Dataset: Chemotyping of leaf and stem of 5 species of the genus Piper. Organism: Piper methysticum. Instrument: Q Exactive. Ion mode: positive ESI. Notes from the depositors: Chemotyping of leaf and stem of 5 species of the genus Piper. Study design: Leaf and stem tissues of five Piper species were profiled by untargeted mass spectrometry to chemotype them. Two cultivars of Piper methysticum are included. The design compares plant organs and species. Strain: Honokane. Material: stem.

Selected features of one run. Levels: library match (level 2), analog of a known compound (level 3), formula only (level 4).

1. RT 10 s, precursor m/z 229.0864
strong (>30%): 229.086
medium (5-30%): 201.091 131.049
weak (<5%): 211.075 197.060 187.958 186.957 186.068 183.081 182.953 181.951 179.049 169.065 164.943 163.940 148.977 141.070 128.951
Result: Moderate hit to Desmethoxyyangonin, COc1cc(C=Cc2ccccc2)oc(=O)c1; C14H12O3 as [M+H]+. The formula is firmer than the structure.
Peak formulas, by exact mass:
  131.049 C9H7O+ loss of C5H6O2
  141.070 C11H9+ loss of C3H4O3
  169.065 C12H9O+ loss of C2H4O2
  179.049 C13H7O+ loss of CH6O2
  183.081 C13H11O+ loss of CH2O2
  186.068 C12H10O2+•
  197.060 C13H9O2+ loss of CH4O
  201.091 C13H13O2+ loss of CO
  211.075 C14H11O2+ loss of H2O
  229.086 C14H13O3+ (precursor)

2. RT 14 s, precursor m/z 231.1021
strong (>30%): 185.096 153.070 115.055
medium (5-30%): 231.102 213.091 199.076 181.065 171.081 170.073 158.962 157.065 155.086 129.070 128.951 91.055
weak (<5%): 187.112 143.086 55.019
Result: Level 2: Kawain | C14H14O3 | [M+H]+ | COC1=CC(=O)OC(C=Cc2ccccc2)C1. Class: Phenylpropanoids and polyketides / Kavalactones.
Peak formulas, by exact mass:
  55.019 C3H3O+ loss of C11H12O2
  91.055 C7H7+ benzyl/tropylium
  115.055 C9H7+ loss of C5H8O3
  129.070 C10H9+ loss of C4H6O3
  143.086 C11H11+ loss of C3H4O3
  153.070 C12H9+ loss of C2H6O3
  155.086 C12H11+ loss of C2H4O3
  157.065 C11H9O+ loss of C3H6O2
  171.081 C12H11O+ loss of C2H4O2
  181.065 C13H9O+ loss of CH6O2
  185.096 C13H13O+ loss of CH2O2
  187.112 C13H15O+ loss of CO2
  199.076 C13H11O2+ loss of CH4O
  213.091 C14H13O2+ loss of H2O
  231.102 C14H15O3+ (precursor)

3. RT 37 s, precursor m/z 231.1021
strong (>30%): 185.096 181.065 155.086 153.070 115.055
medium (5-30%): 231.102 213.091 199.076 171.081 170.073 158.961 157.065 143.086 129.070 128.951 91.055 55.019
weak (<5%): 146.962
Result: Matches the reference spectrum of Kawain. Formula C14H14O3, ion [M+H]+, structure COC1=CC(=O)OC(C=Cc2ccccc2)C1.
Peak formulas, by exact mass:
  55.019 C3H3O+ loss of C11H12O2
  91.055 C7H7+ benzyl/tropylium
  115.055 C9H7+ loss of C5H8O3
  129.070 C10H9+ loss of C4H6O3
  143.086 C11H11+ loss of C3H4O3
  153.070 C12H9+ loss of C2H6O3
  155.086 C12H11+ loss of C2H4O3
  157.065 C11H9O+ loss of C3H6O2
  171.081 C12H11O+ loss of C2H4O2
  181.065 C13H9O+ loss of CH6O2
  185.096 C13H13O+ loss of CH2O2
  199.076 C13H11O2+ loss of CH4O
  213.091 C14H13O2+ loss of H2O
  231.102 C14H15O3+ (precursor)

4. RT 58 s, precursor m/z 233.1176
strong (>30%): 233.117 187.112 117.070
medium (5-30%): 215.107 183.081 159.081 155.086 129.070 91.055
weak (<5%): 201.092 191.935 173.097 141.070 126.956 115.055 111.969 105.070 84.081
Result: Putatively Dihydrokavain (C14H16O3, [M+H]+): COC1=CC(=O)OC(CCc2ccccc2)C1. Class: Kavalactones.
Peak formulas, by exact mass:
  91.055 C7H7+ benzyl/tropylium
  105.070 C8H9+ loss of C6H8O3
  115.055 C9H7+ loss of C5H10O3
  117.070 C9H9+ loss of C5H8O3
  129.070 C10H9+ loss of C4H8O3
  141.070 C11H9+ loss of C3H8O3
  155.086 C12H11+ loss of C2H6O3
  159.081 C11H11O+ loss of C3H6O2
  173.097 C12H13O+ loss of C2H4O2
  183.081 C13H11O+ loss of CH6O2
  187.112 C13H15O+ loss of CH2O2
  201.092 C13H13O2+ loss of CH4O
  215.107 C14H15O2+ loss of H2O
  233.117 C14H17O3+ (precursor)

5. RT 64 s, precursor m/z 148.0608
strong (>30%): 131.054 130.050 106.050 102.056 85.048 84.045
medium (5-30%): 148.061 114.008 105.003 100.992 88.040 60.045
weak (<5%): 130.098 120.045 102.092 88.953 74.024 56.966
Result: [M+H]+ of C5H9NO4: glutamic acid, NC(CCC(=O)O)C(=O)O. Class: Carboxylic acids and derivatives. Estimated probability 0.93.
Chance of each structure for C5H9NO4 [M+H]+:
  0.93 glutamic acid, NC(CCC(=O)O)C(=O)O
  0.07 not listed
Peak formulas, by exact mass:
  60.045 C2H6NO+ loss of C3H4O3
  84.045 C4H6NO+ loss of CH2O2 + H2O
  88.040 C3H6NO2+ loss of C2H4O2
  102.056 C4H8NO2+ loss of CH2O2
  106.050 C3H8NO3+ loss of C2H2O
  130.050 C5H8NO3+ loss of H2O
  148.061 C5H10NO4+ (precursor)

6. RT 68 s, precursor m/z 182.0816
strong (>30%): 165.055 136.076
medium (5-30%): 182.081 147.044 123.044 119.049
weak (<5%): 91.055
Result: Level 2: Tyrosine | C9H11NO3 | [M+H]+ | NC(Cc1ccc(O)cc1)C(=O)O.
Peak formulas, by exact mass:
  91.055 C7H7+ loss of C2H5NO3
  119.049 C8H7O+ loss of CH5NO2
  123.044 C7H7O2+ loss of C2H5NO
  136.076 C8H10NO+ loss of CH2O2
  147.044 C9H7O2+ loss of H2O + NH3
  165.055 C9H9O3+ loss of NH3
  182.081 C9H12NO3+ (precursor)

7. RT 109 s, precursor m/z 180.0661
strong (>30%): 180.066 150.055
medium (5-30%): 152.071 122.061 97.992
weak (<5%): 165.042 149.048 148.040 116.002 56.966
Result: The ion is C9H10NO3+. Estimated probability 0.99.
Peak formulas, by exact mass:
  122.061 C7H8NO+ loss of C2H2O2
  150.055 C8H8NO2+ loss of CH2O
  152.071 C8H10NO2+ loss of CO
  180.066 C9H10NO3+ (precursor)

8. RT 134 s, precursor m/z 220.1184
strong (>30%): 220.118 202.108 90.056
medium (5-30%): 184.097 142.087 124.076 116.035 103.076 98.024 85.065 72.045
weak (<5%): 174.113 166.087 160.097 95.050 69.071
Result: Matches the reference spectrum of pantothenic acid. Formula C9H17NO5, ion [M+H]+, structure CC(C)(CO)C(O)C(=O)NCCC(=O)O.
Peak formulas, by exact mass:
  69.071 C5H9+ loss of C4H9NO5
  72.045 C3H6NO+ loss of C6H12O4
  85.065 C5H9O+ loss of C4H9NO4
  90.056 C3H8NO2+ loss of C6H10O3
  95.050 C6H7O+ loss of C3H11NO4
  98.024 C4H4NO2+ loss of C5H14O3
  103.076 C5H11O2+ loss of C4H7NO3
  116.035 C4H6NO3+ loss of C5H12O2
  124.076 C7H10NO+ loss of C2H8O4
  142.087 C7H12NO2+ loss of C2H6O3
  160.097 C7H14NO3+ loss of C2H4O2
  166.087 C9H12NO2+ loss of 3 H2O
  174.113 C8H16NO3+ loss of CH2O2
  184.097 C9H14NO3+ loss of 2 H2O
  202.108 C9H16NO4+ loss of H2O
  220.118 C9H18NO5+ (precursor)

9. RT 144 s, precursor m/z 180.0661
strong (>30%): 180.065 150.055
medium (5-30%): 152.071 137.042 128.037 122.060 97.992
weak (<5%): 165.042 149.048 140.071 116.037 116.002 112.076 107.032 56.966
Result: The ion is C9H10NO3+. Estimated probability 0.99.
Peak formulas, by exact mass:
  122.060 C7H8NO+ loss of C2H2O2
  150.055 C8H8NO2+ loss of CH2O
  152.071 C8H10NO2+ loss of CO
  180.065 C9H10NO3+ (precursor)

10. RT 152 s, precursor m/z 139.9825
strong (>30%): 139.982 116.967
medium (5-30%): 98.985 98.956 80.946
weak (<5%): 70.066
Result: Unknown.

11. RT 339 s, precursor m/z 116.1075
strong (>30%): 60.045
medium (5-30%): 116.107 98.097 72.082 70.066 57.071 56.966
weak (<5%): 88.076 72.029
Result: The ion is C6H14NO+. Estimated probability 1.00.
Peak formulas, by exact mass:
  57.071 C4H9+ loss of C2H5NO
  60.045 C2H6NO+ loss of C4H8
  70.066 C4H8N+ loss of C2H6O
  72.082 C4H10N+ loss of C2H4O
  98.097 C6H12N+ loss of H2O
  116.107 C6H14NO+ (precursor)

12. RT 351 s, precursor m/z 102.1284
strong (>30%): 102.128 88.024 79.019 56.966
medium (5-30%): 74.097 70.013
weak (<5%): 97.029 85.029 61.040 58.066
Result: Unassigned.

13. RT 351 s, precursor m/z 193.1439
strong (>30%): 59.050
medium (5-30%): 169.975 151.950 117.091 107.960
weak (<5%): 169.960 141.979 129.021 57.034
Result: Ion C9H21O4+, likely [M+H]+ of C9H20O4; structure open. Class: Organooxygen compounds. Estimated probability 0.95.
Chance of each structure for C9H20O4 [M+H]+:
  0.19 2-[2-(2-hydroxypropoxy)propoxy]propan-1-ol, CC(O)COC(C)COC(C)CO
  0.05 3-[3-(3-hydroxypropoxy)propoxy]propan-1-ol, OCCCOCCCOCCCO
  0.03 1-[2-(2-hydroxypropoxy)propoxy]propan-2-ol, CC(O)COCC(C)OCC(C)O
  0.73 not listed
Peak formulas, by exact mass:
  59.050 C3H7O+ loss of C6H14O3
  117.091 C6H13O2+ loss of C3H8O2

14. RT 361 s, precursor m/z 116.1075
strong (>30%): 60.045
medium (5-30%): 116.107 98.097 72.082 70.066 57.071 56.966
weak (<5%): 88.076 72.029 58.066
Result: The ion is C6H14NO+. Estimated probability 1.00.
Peak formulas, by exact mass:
  57.071 C4H9+ loss of C2H5NO
  60.045 C2H6NO+ loss of C4H8
  70.066 C4H8N+ loss of C2H6O
  72.082 C4H10N+ loss of C2H4O
  98.097 C6H12N+ loss of H2O
  116.107 C6H14NO+ (precursor)

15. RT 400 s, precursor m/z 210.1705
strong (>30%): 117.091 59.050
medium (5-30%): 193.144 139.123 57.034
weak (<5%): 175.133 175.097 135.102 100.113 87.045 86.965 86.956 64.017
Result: Ion C9H24NO4+, likely [M+NH4]+ of C9H20O4; structure open. Class: Organooxygen compounds. Estimated probability 0.95.
Chance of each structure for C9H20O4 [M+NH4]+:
  0.14 1-[2-(2-hydroxypropoxy)propoxy]propan-2-ol, CC(O)COCC(C)OCC(C)O
  0.12 3-[3-(3-hydroxypropoxy)propoxy]propan-1-ol, OCCCOCCCOCCCO
  0.07 2-[2-(2-hydroxypropoxy)propoxy]propan-1-ol, CC(O)COC(C)COC(C)CO
  0.67 not listed
Peak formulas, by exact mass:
  57.034 C3H5O+ loss of C6H19NO3
  59.050 C3H7O+ loss of C6H17NO3
  87.045 C4H7O2+ loss of C5H17NO2
  117.091 C6H13O2+ loss of C3H11NO2
  193.144 C9H21O4+ loss of NH3

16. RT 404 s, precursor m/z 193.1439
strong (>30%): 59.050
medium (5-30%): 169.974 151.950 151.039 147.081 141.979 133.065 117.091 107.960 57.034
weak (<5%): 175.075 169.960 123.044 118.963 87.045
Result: Ion C9H21O4+, likely [M+H]+ of C9H20O4; structure open. Estimated probability 0.91.
Chance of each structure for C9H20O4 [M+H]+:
  0.18 2-[2-(2-hydroxypropoxy)propoxy]propan-1-ol, CC(O)COC(C)COC(C)CO
  0.05 3-[3-(3-hydroxypropoxy)propoxy]propan-1-ol, OCCCOCCCOCCCO
  0.03 1-[2-(2-hydroxypropoxy)propoxy]propan-2-ol, CC(O)COCC(C)OCC(C)O
  0.74 not listed
Peak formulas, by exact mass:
  57.034 C3H5O+ loss of C6H16O3
  59.050 C3H7O+ loss of C6H14O3
  117.091 C6H13O2+ loss of C3H8O2

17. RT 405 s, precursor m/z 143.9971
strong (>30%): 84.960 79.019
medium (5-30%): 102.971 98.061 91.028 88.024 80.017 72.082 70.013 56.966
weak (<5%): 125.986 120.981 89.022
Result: No confident match or formula.

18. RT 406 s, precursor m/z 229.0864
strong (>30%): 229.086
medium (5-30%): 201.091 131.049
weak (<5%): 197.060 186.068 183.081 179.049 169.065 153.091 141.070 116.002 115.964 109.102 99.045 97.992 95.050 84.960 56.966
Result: Tentative: Desmethoxyyangonin (C14H12O3, [M+H]+), COc1cc(C=Cc2ccccc2)oc(=O)c1, or a close isomer.
Peak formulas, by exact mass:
  131.049 C9H7O+ loss of C5H6O2
  141.070 C11H9+ loss of C3H4O3
  169.065 C12H9O+ loss of C2H4O2
  179.049 C13H7O+ loss of CH6O2
  183.081 C13H11O+ loss of CH2O2
  186.068 C12H10O2+•
  197.060 C13H9O2+ loss of CH4O
  201.091 C13H13O2+ loss of CO
  229.086 C14H13O3+ (precursor)

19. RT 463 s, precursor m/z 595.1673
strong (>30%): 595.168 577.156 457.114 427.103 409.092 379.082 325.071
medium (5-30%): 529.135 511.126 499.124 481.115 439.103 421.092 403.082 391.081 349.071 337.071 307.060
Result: [M+H]+ of Vicenin 2 (C27H30O15); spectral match. O=c1cc(-c2ccc(O)cc2)oc2c(C3OC(CO)C(O)C(O)C3O)c(O)c(C3OC(CO)C(O)C(O)C3O)c(O)c12 The spectrum does not separate it from 5,7-dihydroxy-3-(4-hydroxyphenyl)-6,8-bis[3,4,5-trihydroxy-6-(hydroxymethyl)oxan-2-yl]chromen-4-one (O=c1c(-c2ccc(O)cc2)coc2c(C3OC(CO)C(O)C(O)C3O)c(O)c(C3OC(CO)C(O)C(O)C3O)c(O)c12).
Peak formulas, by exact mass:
  307.060 C18H11O5+
  325.071 C18H13O6+
  337.071 C19H13O6+
  427.103 C22H19O9+ loss of C5H12O6
  457.114 C23H21O10+ loss of C4H10O5
  481.115 C25H21O10+ loss of C2H10O5
  499.124 C25H23O11+ loss of C2H8O4
  529.135 C26H25O12+ loss of CH6O3
  577.156 C27H29O14+ loss of H2O
  595.168 C27H31O15+ (precursor)

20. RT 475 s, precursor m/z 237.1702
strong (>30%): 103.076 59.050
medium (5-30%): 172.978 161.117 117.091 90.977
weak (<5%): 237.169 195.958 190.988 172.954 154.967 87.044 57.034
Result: Ion C11H25O5+, likely [M+H]+ of C11H24O5; structure open. Class: Organooxygen compounds. Estimated probability 0.96.
Peak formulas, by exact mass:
  57.034 C3H5O+ loss of C8H20O4
  59.050 C3H7O+ loss of C8H18O4
  103.076 C5H11O2+ loss of C6H14O3
  117.091 C6H13O2+ loss of C5H12O3
  161.117 C8H17O3+ loss of C3H8O2
  237.169 C11H25O5+ (precursor)

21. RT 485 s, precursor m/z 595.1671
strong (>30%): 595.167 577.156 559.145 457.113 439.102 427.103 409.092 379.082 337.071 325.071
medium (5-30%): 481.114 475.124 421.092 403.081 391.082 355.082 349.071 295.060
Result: [M+H]+, C27H30O15, O=c1cc(-c2ccc(O)cc2)oc2c(C3OC(CO)C(O)C(O)C3O)c(O)c(C3OC(CO)C(O)C(O)C3O)c(O)c12, Vicenin 2 [level 2] The isomer 5,7-dihydroxy-3-(4-hydroxyphenyl)-6,8-bis[3,4,5-trihydroxy-6-(hydroxymethyl)oxan-2-yl]chromen-4-one (O=c1c(-c2ccc(O)cc2)coc2c(C3OC(CO)C(O)C(O)C3O)c(O)c(C3OC(CO)C(O)C(O)C3O)c(O)c12) fits about as well. (Flavonoids).
Peak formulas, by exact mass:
  295.060 C17H11O5+
  325.071 C18H13O6+
  337.071 C19H13O6+
  355.082 C19H15O7+
  427.103 C22H19O9+ loss of C5H12O6
  457.113 C23H21O10+ loss of C4H10O5
  475.124 C23H23O11+ loss of C4H8O4
  481.114 C25H21O10+ loss of C2H10O5
  559.145 C27H27O13+ loss of 2 H2O
  577.156 C27H29O14+ loss of H2O
  595.167 C27H31O15+ (precursor)

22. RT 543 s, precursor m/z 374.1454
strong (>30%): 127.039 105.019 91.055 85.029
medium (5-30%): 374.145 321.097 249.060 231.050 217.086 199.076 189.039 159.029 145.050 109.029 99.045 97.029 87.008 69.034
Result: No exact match. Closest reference: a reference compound, Cc1cc(OC2OC(COC(=O)CC(=O)O)C(O)C(O)C2O)c(C(C)C)cc1O ([M+NH4]+ 432.1864), shifted by -58.0419 (-C3H6O). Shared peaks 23, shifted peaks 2. Formula C16H20O9, [M+NH4]+. The scaffold is a hypothesis.
Peak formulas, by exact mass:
  69.034 C4H5O+
  85.029 C4H5O2+
  87.008 C3H3O3+
  91.055 C7H7+
  97.029 C5H5O2+
  99.045 C5H7O2+
  105.019 C3H5O4+
  109.029 C6H5O2+
  127.039 C6H7O3+
  145.050 C6H9O4+
  159.029 C6H7O5+
  189.039 C7H9O6+ loss of C9H15NO3
  231.050 C9H11O7+ loss of C7H13NO2
  374.145 C16H24NO9+ (precursor)

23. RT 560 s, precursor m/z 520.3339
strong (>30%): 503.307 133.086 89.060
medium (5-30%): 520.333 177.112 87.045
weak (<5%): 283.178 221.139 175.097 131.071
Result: Neutral formula C22H46O12 ([M+NH4]+); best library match undecaethylene glycol, SMILES OCCOCCOCCOCCOCCOCCOCCOCCOCCOCCOCCO. Belongs to Organic oxygen compounds / Organooxygen compounds.
Peak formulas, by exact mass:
  87.045 C4H7O2+
  89.060 C4H9O2+
  131.071 C6H11O3+
  133.086 C6H13O3+
  175.097 C8H15O4+
  177.112 C8H17O4+
  221.139 C10H21O5+
  503.307 C22H47O12+ loss of NH3
  520.333 C22H50NO12+ (precursor)

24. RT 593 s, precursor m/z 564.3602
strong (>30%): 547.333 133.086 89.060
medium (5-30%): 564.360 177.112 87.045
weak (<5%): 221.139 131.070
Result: C24H50O13, seen as [M+NH4]+. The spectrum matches dodecaethylene glycol, OCCOCCOCCOCCOCCOCCOCCOCCOCCOCCOCCOCCO (MSI level 2). Belongs to Organic oxygen compounds / Organooxygen compounds.
Peak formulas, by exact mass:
  87.045 C4H7O2+
  89.060 C4H9O2+
  131.070 C6H11O3+
  133.086 C6H13O3+
  177.112 C8H17O4+
  221.139 C10H21O5+
  547.333 C24H51O13+ loss of NH3
  564.360 C24H54NO13+ (precursor)

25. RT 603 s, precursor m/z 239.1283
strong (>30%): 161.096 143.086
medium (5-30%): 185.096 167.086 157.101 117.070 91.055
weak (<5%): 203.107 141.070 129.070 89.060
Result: The ion is C13H19O4+. Estimated probability 0.99.
Peak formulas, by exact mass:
  91.055 C7H7+ loss of C6H12O4
  117.070 C9H9+ loss of C4H10O4
  141.070 C11H9+ loss of C2H10O4
  143.086 C11H11+ loss of C2H8O4
  157.101 C12H13+ loss of CH6O4
  161.096 C11H13O+ loss of C2H6O3
  167.086 C13H11+ loss of H8O4
  185.096 C13H13O+ loss of 3 H2O
  203.107 C13H15O2+ loss of 2 H2O

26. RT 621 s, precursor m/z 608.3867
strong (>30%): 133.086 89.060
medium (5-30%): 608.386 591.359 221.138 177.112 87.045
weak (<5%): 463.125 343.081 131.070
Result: Formula C26H54O14, ion [M+NH4]+. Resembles HO-PEG13-OH (OCCOCCOCCOCCOCCOCCOCCOCCOCCOCCOCCOCCOCCO) but not peak for peak; possibly an isomer.
Peak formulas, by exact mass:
  87.045 C4H7O2+
  89.060 C4H9O2+
  133.086 C6H13O3+
  177.112 C8H17O4+
  221.138 C10H21O5+
  608.386 C26H58NO14+ (precursor)

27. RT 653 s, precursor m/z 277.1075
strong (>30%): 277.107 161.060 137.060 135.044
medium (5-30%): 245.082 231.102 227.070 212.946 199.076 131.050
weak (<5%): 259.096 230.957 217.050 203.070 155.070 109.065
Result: Neutral formula C15H16O5 ([M+H]+); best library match 7,8-dihydromethysticin, SMILES COC1=CC(=O)OC(CCc2ccc3c(c2)OCO3)C1. (Phenylpropanoids and polyketides / Kavalactones).
Peak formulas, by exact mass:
  109.065 C7H9O+ loss of C8H8O4
  131.050 C9H7O+ loss of C6H10O4
  135.044 C8H7O2+ methylenedioxybenzyl or methoxybenzoyl
  137.060 C8H9O2+ loss of C7H8O3
  155.070 C8H11O3+ loss of C7H6O2
  161.060 C10H9O2+ loss of C5H8O3
  199.076 C13H11O2+ loss of C2H6O3
  203.070 C12H11O3+ loss of C3H6O2
  217.050 C12H9O4+ loss of C3H8O
  227.070 C14H11O3+ loss of CH6O2
  231.102 C14H15O3+ loss of CH2O2
  245.082 C14H13O4+ loss of CH4O
  259.096 C15H15O4+ loss of H2O
  277.107 C15H17O5+ (precursor)

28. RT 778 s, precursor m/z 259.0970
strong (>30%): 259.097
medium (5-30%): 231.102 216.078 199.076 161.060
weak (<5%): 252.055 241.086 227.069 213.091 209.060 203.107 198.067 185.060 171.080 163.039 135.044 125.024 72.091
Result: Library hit: Yangonin; C15H14O4; [M+H]+; COc1ccc(C=Cc2cc(OC)cc(=O)o2)cc1. Belongs to Phenylpropanoids and polyketides / Kavalactones.
Peak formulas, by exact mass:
  125.024 C6H5O3+ loss of C9H10O
  135.044 C8H7O2+ loss of C7H8O2
  161.060 C10H9O2+ loss of C5H6O2
  171.080 C12H11O+ loss of C3H4O3
  185.060 C12H9O2+ loss of C3H6O2
  199.076 C13H11O2+ loss of C2H4O2
  203.107 C13H15O2+ loss of C2O2
  209.060 C14H9O2+ loss of CH6O2
  213.091 C14H13O2+ loss of CH2O2
  216.078 C13H12O3+•
  231.102 C14H15O3+ loss of CO
  241.086 C15H13O3+ loss of H2O
  259.097 C15H15O4+ (precursor)

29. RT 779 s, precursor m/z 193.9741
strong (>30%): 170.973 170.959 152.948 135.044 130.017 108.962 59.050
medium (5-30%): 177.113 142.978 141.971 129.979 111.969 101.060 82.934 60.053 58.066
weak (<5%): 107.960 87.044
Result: No annotation.
